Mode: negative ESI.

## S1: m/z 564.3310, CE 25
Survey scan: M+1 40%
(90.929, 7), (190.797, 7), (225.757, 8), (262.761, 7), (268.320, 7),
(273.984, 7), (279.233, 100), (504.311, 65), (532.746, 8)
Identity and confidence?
Lipid: LPC 18:2 (C26H50NO7P, [M+HCOO]-). Retention 6.9 min.
Peak formulas, by exact mass: 279.233 = C18H31O2-

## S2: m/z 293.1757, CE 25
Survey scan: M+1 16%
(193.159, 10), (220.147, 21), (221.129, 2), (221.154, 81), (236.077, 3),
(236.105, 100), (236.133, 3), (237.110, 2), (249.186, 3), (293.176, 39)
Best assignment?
Ion formula C17H25O4-; adduct and structure open. Confidence 1.00. Retention 6.9 min.
Peak formulas, by exact mass: 193.159 = C13H21O-; 220.147 = C14H20O2-•; 221.154 = C14H21O2- loss of C3H4O2; 236.105 = C13H16O4-•; 293.176 = precursor

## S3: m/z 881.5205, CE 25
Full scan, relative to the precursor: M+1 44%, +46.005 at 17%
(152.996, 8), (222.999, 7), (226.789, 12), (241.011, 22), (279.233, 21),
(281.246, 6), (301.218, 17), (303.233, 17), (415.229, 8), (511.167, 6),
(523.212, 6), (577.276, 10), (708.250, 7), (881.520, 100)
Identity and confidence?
Lipid: PI 18:2_20:4 (C47H79O13P, [M-H]-). Retention 6.9 min.
Peak formulas, by exact mass: 152.996 = C3H6O5P-; 241.011 = C6H10O8P-; 279.233 = C18H31O2-; 303.233 = C20H31O2-; 881.520 = precursor

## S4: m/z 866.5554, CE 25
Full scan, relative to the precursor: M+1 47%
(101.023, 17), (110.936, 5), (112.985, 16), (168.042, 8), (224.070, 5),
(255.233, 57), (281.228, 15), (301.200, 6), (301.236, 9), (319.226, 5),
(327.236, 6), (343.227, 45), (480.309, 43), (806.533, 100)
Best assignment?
Lipid PC 38:6;O (C46H80NO9P, [M+HCOO]-); chains and positions are not fixed. Confidence 0.93. Retention 6.9 min.
Peak formulas, by exact mass: 101.023 = C4H5O3-; 168.042 = C4H11NO4P-; 224.070 = C7H15NO5P-; 255.233 = C16H31O2-; 281.228 = C21H29-; 343.227 = C22H31O3-; 480.309 = C23H47NO7P-; 806.533 = C45H77NO9P- loss of C2H4O2

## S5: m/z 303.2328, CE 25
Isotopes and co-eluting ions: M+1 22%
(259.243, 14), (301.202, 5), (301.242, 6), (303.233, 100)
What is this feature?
Ion formula C20H31O2-; adduct and structure open. Possibly formed in the source. Confidence 0.91. Retention 6.9 min.
Peak formulas, by exact mass: 259.243 = C19H31- loss of CO2; 303.233 = precursor

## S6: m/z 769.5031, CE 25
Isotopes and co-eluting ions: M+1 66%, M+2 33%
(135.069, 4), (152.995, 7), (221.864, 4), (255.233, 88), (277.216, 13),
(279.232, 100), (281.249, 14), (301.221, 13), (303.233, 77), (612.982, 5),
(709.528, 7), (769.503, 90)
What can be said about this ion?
Level 3: PG 36:4 | C42H75O10P | [M-H]-. Retention 6.9 min.
Peak formulas, by exact mass: 152.995 = C3H6O5P-; 255.233 = C16H31O2-; 279.232 = C18H31O2-; 281.249 = C18H33O2-; 303.233 = C20H31O2-; 769.503 = precursor

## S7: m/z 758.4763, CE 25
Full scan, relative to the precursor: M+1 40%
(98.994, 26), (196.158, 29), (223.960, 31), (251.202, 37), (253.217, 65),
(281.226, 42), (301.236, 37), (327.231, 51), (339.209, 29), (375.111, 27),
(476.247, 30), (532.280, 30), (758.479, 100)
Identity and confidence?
Lipid PE 38:8 (C43H70NO8P, [M-H]-); chains and positions are not fixed. Confidence 0.95. Retention 6.9 min.
Peak formulas, by exact mass: 223.960 = C4H3NO8P-; 251.202 = C16H27O2-; 253.217 = C16H29O2-; 281.226 = C21H29-; 327.231 = C15H36O5P-; 339.209 = C19H32O3P-; 375.111 = C22H17NO5-•; 758.479 = precursor

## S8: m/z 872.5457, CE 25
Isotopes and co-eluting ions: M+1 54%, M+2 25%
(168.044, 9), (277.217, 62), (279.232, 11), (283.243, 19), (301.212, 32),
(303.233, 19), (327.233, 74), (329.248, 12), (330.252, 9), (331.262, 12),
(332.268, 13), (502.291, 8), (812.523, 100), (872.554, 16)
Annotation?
Lipid: PC 18:3_22:6 (C48H78NO8P, [M+HCOO]-). Retention 6.9 min.
Peak formulas, by exact mass: 168.044 = C4H11NO4P-; 277.217 = C18H29O2-; 279.232 = C18H31O2-; 283.243 = C21H31-; 303.233 = C20H31O2-; 327.233 = C22H31O2-; 329.248 = C22H33O2-; 812.523 = C47H75NO8P- loss of C2H4O2; 872.554 = precursor

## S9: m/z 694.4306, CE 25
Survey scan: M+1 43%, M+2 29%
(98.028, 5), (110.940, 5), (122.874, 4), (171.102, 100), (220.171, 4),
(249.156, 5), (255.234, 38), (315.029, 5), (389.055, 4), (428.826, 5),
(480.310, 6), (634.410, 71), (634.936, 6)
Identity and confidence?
Lipid PC 25:1;O (C33H64NO9P, [M+HCOO]-); chains and positions are not fixed. Confidence 0.97. Retention 7.0 min.
Peak formulas, by exact mass: 171.102 = C9H15O3-; 220.171 = C14H22NO-; 255.234 = C16H31O2-; 480.310 = C23H47NO7P-; 634.410 = C32H61NO9P- loss of C2H4O2

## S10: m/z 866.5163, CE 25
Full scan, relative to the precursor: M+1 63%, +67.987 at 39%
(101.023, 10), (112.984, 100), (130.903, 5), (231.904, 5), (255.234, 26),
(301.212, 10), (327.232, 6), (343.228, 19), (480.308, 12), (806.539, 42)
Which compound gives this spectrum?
No confident match or formula. Retention 7.0 min.

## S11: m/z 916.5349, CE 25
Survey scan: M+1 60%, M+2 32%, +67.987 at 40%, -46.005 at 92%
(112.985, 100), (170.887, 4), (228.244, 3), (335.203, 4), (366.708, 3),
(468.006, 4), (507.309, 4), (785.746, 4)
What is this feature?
Unassigned. Retention 7.0 min.

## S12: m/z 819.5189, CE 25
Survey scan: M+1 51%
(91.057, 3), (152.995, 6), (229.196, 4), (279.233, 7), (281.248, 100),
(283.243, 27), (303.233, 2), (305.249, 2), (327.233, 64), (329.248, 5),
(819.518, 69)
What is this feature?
PG 18:1_22:6, C46H77O10P, [M-H]-; phosphatidylglycerol (or its isomer BMP) by its class-specific fragments. Double-bond positions are not determined. Retention 7.0 min.
Peak formulas, by exact mass: 152.995 = C3H6O5P-; 229.196 = C17H25-; 279.233 = C18H31O2-; 281.248 = C18H33O2-; 283.243 = C21H31-; 327.233 = C22H31O2-; 329.248 = C22H33O2-; 819.518 = precursor

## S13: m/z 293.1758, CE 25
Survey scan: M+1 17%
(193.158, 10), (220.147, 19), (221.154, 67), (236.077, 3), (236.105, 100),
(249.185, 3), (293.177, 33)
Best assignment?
Ion formula C17H25O4-; adduct and structure open. Confidence 1.00. Retention 7.0 min.
Peak formulas, by exact mass: 220.147 = C14H20O2-•; 221.154 = C14H21O2- loss of C3H4O2; 236.105 = C13H16O4-•; 293.177 = precursor

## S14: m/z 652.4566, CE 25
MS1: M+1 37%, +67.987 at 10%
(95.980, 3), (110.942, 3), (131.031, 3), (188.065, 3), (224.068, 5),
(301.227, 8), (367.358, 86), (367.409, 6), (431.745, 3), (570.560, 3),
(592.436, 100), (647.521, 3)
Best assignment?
LPC 24:0, C32H66NO7P, [M+HCOO]-; lysophosphatidylcholine by its class-specific fragments. Retention 7.0 min.
Peak formulas, by exact mass: 367.358 = C24H47O2-; 592.436 = C31H63NO7P- loss of C2H4O2

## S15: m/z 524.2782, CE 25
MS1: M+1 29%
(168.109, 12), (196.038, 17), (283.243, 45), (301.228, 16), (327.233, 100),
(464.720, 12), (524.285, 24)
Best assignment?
Lipid: LPE 22:6 (C27H44NO7P, [M-H]-). Retention 7.0 min.
Peak formulas, by exact mass: 196.038 = C5H11NO5P-; 283.243 = C21H31-; 327.233 = C22H31O2-

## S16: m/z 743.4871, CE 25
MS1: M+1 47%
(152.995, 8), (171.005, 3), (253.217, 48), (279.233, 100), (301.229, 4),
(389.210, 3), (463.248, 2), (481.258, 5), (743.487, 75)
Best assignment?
[M-H]- of PG 16:1_18:2, C40H73O10P (rule-based lipid annotation). Retention 7.0 min.
Peak formulas, by exact mass: 152.995 = C3H6O5P-; 253.217 = C16H29O2-; 279.233 = C18H31O2-; 481.258 = C22H42O9P-; 743.487 = precursor

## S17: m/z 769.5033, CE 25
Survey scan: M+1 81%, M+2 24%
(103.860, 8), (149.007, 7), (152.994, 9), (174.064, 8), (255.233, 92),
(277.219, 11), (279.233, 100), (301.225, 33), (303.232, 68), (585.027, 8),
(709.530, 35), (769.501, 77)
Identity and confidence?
Level 3: PG 36:4 | C42H75O10P | [M-H]-. Retention 7.0 min.
Peak formulas, by exact mass: 255.233 = C16H31O2-; 279.233 = C18H31O2-; 303.232 = C20H31O2-; 769.501 = precursor

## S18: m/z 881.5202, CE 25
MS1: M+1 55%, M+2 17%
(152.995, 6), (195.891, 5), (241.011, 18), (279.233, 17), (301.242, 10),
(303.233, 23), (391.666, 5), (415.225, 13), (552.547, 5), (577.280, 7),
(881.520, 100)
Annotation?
[M-H]- of PI 18:2_20:4, C47H79O13P (rule-based lipid annotation). Retention 7.0 min.
Peak formulas, by exact mass: 152.995 = C3H6O5P-; 241.011 = C6H10O8P-; 279.233 = C18H31O2-; 303.233 = C20H31O2-; 415.225 = C21H36O6P-; 881.520 = precursor

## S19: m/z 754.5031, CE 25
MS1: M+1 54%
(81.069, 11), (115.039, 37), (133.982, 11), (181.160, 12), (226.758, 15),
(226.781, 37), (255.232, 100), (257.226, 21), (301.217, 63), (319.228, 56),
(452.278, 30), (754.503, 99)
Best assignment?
Ion formula C41H73NO9P-; adduct and structure open. Class: Glycerophospholipids. Confidence 1.00. Retention 7.0 min.
Peak formulas, by exact mass: 181.160 = C12H21O-; 255.232 = C16H31O2-; 257.226 = C19H29-; 301.217 = C20H29O2-; 319.228 = C20H31O3-; 452.278 = C21H43NO7P-; 754.503 = precursor

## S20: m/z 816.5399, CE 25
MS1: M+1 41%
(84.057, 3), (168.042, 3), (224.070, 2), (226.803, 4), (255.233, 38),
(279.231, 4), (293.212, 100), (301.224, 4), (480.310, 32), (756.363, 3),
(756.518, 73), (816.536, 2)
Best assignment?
C43H79NO11P-; most likely C42H78NO9P as [M+HCOO]-. No structure assigned. Confidence 0.98. Retention 7.0 min.
Peak formulas, by exact mass: 255.233 = C16H31O2-; 293.212 = C18H29O3-; 480.310 = C23H47NO7P-; 756.518 = C41H75NO9P- loss of C2H4O2; 816.536 = precursor

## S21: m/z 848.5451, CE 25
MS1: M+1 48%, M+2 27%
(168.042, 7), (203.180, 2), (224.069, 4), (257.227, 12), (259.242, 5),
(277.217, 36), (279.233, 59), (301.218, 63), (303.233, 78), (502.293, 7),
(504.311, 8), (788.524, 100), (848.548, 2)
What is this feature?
PC 38:7, C46H78NO8P, [M+HCOO]-; phosphatidylcholine by its class-specific fragments. Retention 7.1 min.
Peak formulas, by exact mass: 168.042 = C4H11NO4P-; 257.227 = C19H29-; 259.242 = C19H31-; 277.217 = C18H29O2-; 279.233 = C18H31O2-; 301.218 = C20H29O2-; 303.233 = C20H31O2-; 502.293 = C25H45NO7P-; 788.524 = C45H75NO8P- loss of C2H4O2; 848.548 = precursor

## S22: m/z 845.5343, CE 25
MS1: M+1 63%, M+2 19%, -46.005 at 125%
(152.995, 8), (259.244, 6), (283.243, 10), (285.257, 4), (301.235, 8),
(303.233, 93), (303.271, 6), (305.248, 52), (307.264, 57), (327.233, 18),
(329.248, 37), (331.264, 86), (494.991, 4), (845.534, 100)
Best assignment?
Fragments are those of a phosphatidylglycerol (or its isomer BMP). Mass fits PG 42:8, C48H79O10P, as [M-H]-. Retention 7.1 min.
Peak formulas, by exact mass: 152.995 = C3H6O5P-; 259.244 = C19H31-; 283.243 = C21H31-; 303.233 = C20H31O2-; 305.248 = C20H33O2-; 307.264 = C20H35O2-; 327.233 = C22H31O2-; 329.248 = C22H33O2-; 331.264 = C22H35O2-; 845.534 = precursor

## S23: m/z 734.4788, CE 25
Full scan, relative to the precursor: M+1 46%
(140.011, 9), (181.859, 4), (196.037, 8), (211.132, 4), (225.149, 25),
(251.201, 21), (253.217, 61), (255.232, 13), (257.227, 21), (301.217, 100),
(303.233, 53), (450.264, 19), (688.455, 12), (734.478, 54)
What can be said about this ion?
[M-H]- of PE 36:6, C41H70NO8P (rule-based lipid annotation). Retention 7.1 min.
Peak formulas, by exact mass: 140.011 = C2H7NO4P-; 225.149 = C13H21O3-; 251.201 = C16H27O2-; 253.217 = C16H29O2-; 255.232 = C16H31O2-; 257.227 = C19H29-; 301.217 = C20H29O2-; 303.233 = C20H31O2-; 734.478 = precursor

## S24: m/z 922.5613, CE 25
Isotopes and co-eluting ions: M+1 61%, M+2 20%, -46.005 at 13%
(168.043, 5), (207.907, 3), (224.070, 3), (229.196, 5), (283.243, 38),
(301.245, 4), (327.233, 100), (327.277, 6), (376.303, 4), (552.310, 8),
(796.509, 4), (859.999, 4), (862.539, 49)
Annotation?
Fragments are those of a phosphatidylcholine. Mass fits PC 22:6_22:6, C52H80NO8P, as [M+HCOO]-. Retention 7.1 min.
Peak formulas, by exact mass: 168.043 = C4H11NO4P-; 229.196 = C17H25-; 283.243 = C21H31-; 327.233 = C22H31O2-; 862.539 = C51H77NO8P- loss of C2H4O2

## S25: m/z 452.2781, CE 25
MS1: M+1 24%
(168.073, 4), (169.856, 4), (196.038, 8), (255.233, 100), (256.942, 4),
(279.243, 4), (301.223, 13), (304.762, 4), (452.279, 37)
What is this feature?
[M-H]- of LPE 16:0, C21H44NO7P (rule-based lipid annotation). Retention 7.1 min.
Peak formulas, by exact mass: 196.038 = C5H11NO5P-; 255.233 = C16H31O2-; 452.279 = precursor

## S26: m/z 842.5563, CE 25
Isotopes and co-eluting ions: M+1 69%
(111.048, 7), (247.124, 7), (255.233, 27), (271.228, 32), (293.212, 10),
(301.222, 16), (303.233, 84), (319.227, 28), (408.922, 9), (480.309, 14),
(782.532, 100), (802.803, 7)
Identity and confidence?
Lipid PC 36:4;O (C44H80NO9P, [M+HCOO]-); chains and positions are not fixed. Confidence 0.91. Retention 7.1 min.
Peak formulas, by exact mass: 255.233 = C16H31O2-; 271.228 = C16H31O3-; 293.212 = C18H29O3-; 303.233 = C20H31O2-; 319.227 = C20H31O3-; 480.309 = C23H47NO7P-; 782.532 = C43H77NO9P- loss of C2H4O2

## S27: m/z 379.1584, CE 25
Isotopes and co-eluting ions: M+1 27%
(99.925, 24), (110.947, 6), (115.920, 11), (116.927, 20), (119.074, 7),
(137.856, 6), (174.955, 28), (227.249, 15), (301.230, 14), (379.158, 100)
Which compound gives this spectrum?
Unassigned. Retention 7.1 min.

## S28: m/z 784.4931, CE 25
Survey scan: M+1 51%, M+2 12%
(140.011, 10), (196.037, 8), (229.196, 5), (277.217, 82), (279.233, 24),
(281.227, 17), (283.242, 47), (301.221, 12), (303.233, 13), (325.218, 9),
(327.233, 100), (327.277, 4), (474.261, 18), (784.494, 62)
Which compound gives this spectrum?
Lipid: PE 18:3_22:6 (C45H72NO8P, [M-H]-). Retention 7.1 min.
Peak formulas, by exact mass: 140.011 = C2H7NO4P-; 196.037 = C5H11NO5P-; 229.196 = C17H25-; 277.217 = C18H29O2-; 279.233 = C18H31O2-; 281.227 = C21H29-; 283.242 = C21H31-; 303.233 = C20H31O2-; 325.218 = C22H29O2-; 327.233 = C22H31O2-; 474.261 = C23H41NO7P-; 784.494 = precursor

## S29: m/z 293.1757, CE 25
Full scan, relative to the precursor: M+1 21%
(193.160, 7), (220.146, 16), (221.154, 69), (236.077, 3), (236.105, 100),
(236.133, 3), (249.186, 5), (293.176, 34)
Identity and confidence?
Ion formula C17H25O4-; adduct and structure open. Confidence 1.00. Retention 7.1 min.
Peak formulas, by exact mass: 193.160 = C13H21O-; 220.146 = C14H20O2-•; 221.154 = C14H21O2- loss of C3H4O2; 236.105 = C13H16O4-•; 249.186 = C16H25O2- loss of CO2; 293.176 = precursor

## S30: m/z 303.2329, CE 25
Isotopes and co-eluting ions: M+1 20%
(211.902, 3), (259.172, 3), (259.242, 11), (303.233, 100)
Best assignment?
Ion formula C20H31O2-; adduct and structure open. Possibly formed in the source. Confidence 0.93. Retention 7.2 min.
Peak formulas, by exact mass: 259.242 = C19H31- loss of CO2; 303.233 = precursor

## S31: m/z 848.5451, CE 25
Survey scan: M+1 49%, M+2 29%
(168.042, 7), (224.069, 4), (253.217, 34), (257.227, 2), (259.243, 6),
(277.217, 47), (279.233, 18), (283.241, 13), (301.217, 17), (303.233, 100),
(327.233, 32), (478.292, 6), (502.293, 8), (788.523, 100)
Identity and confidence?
Fragments are those of a phosphatidylcholine. Mass fits PC 38:7, C46H78NO8P, as [M+HCOO]-. Sum composition; the individual chains are not resolved. Retention 7.2 min.
Peak formulas, by exact mass: 168.042 = C4H11NO4P-; 224.069 = C7H15NO5P-; 253.217 = C16H29O2-; 259.243 = C19H31-; 277.217 = C18H29O2-; 279.233 = C18H31O2-; 301.217 = C20H29O2-; 303.233 = C20H31O2-; 327.233 = C22H31O2-; 502.293 = C25H45NO7P-; 788.523 = C45H75NO8P- loss of C2H4O2

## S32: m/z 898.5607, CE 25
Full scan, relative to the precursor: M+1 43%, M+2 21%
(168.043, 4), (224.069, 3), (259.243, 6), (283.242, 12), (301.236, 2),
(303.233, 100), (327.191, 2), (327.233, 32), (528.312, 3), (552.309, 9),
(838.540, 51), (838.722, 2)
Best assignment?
Level 3: PC 20:4_22:6 | C50H80NO8P | [M+HCOO]-. Retention 7.2 min.
Peak formulas, by exact mass: 259.243 = C19H31-; 283.242 = C21H31-; 303.233 = C20H31O2-; 327.233 = C22H31O2-; 552.309 = C29H47NO7P-; 838.540 = C49H77NO8P- loss of C2H4O2

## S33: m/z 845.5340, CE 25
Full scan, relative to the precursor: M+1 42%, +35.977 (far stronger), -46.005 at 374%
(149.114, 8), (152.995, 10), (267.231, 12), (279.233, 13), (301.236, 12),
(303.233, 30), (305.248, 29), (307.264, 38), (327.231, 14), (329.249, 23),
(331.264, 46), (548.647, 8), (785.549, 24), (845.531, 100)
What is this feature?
Fragments are those of a phosphatidylglycerol (or its isomer BMP). Mass fits PG 42:8, C48H79O10P, as [M-H]-. Retention 7.2 min.
Peak formulas, by exact mass: 152.995 = C3H6O5P-; 279.233 = C18H31O2-; 303.233 = C20H31O2-; 305.248 = C20H33O2-; 307.264 = C20H35O2-; 329.249 = C22H33O2-; 331.264 = C22H35O2-; 845.531 = precursor

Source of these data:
Instrument: Thermo Q Exactive Plus Orbitrap
Preparation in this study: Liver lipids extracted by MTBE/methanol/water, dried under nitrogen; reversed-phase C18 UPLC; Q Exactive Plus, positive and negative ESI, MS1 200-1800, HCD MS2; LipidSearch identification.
Run details: run type: pooled QC; method: negative mode, reversed phase C18; chromatography: Reversed phase; ACQUITY UPLC CSH C18 (100 x 2.1mm,1.7um); material: Liver
Title: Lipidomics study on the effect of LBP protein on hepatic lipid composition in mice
